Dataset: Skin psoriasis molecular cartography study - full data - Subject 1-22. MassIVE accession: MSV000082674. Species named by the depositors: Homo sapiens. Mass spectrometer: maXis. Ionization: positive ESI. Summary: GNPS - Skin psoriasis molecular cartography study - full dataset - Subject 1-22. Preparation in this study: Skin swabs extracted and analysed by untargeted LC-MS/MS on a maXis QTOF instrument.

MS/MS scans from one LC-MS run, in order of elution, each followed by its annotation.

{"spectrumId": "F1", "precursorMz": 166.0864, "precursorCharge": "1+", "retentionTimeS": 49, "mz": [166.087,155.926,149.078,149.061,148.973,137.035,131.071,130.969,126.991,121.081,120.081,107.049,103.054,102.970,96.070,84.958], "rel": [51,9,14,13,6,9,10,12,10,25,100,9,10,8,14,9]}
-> The ion is C9H12NO2+.
Possible structures (probability): 0.30 Cinnamic acid, O=C(O)C=Cc1ccccc1 as [M+NH4]+; 0.08 Phenylalanine, NC(Cc1ccccc1)C(=O)O as [M+H]+; 0.03 2,3,5,6-tetrahydro-1H-indole-2-carboxylic acid, O=C(O)C1CC2=CCCC=C2N1 as [M+H]+; 0.59 not listed

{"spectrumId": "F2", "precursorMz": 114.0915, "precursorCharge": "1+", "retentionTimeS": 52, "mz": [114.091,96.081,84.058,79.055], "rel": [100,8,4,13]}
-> C6H12NO+; most likely C6H11NO as [M+H]+. No structure assigned.
Possible structures for C6H11NO [M+H]+ (probability): 0.23 8-oxa-3-azabicyclo[3.2.1]octane, C1CC2CNCC1O2; 0.10 1-amino-3-cycloprop-2-en-1-ylpropan-2-ol, NCC(O)CC1C=C1; 0.07 6-aminobicyclo[3.1.0]hexan-2-ol, NC1C2CCC(O)C12; 0.60 not listed

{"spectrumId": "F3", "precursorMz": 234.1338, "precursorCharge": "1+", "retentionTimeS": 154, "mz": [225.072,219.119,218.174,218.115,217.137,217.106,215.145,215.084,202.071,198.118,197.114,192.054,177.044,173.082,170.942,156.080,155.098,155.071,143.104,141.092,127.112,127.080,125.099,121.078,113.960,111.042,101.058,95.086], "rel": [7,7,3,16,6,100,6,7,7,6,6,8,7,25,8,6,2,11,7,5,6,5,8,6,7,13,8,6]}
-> The ion is C10H20NO5+.

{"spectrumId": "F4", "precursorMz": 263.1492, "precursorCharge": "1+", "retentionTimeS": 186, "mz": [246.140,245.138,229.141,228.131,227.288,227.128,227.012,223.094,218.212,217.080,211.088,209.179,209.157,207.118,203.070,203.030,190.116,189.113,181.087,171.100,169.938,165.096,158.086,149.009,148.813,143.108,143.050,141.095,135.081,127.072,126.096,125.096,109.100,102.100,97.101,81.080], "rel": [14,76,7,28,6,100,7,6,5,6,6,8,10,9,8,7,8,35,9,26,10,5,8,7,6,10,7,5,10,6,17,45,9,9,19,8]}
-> C12H23O6+; most likely C12H22O6 as [M+H]+. No structure assigned. Class: Hydroxy acids and derivatives.

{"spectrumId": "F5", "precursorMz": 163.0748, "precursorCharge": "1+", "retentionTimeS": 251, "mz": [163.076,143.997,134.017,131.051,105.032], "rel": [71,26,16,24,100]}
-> C10H11O2+; most likely C10H10O2 as [M+H]+. No structure assigned.
Possible structures for C10H10O2 [M+H]+ (probability): 0.25 Benzoylacetone, CC(=O)CC(=O)c1ccccc1; 0.10 Allyl benzoate, C=CCOC(=O)c1ccccc1; 0.08 1-(7-methoxycyclohepta-1,3,4,6-tetraen-1-yl)ethanone, COC1=CC=C=CC=C1C(C)=O; 0.57 not listed

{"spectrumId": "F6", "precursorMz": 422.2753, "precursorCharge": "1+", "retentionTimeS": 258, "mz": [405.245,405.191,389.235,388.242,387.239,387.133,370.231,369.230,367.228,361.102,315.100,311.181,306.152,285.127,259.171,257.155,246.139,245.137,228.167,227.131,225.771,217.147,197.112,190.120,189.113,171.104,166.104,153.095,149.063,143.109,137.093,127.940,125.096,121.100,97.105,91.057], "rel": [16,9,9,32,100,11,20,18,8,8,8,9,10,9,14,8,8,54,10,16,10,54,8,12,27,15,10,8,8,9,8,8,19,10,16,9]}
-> The ion is C20H40NO8+. Class: Fatty Acyls.

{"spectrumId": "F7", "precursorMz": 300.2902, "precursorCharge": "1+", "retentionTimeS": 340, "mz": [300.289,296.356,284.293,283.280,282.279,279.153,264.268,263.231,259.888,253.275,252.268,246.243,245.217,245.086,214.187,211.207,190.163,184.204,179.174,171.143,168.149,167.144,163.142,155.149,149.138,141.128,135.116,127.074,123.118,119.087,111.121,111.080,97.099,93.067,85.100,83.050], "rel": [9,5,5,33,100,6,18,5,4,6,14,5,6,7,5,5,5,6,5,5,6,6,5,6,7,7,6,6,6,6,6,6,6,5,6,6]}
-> The ion is C18H38NO2+.

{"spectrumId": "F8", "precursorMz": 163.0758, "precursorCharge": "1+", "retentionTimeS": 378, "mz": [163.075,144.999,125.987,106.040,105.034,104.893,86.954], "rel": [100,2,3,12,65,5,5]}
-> The ion is C10H11O2+.
Possible structures (probability): 0.25 Allyl benzoate, C=CCOC(=O)c1ccccc1 as [M+H]+; 0.11 Benzoylacetone, CC(=O)CC(=O)c1ccccc1 as [M+H]+; 0.06 3-hydroxypropyl benzoate, O=C(OCCCO)c1ccccc1 as [M+H-H2O]+; 0.58 not listed
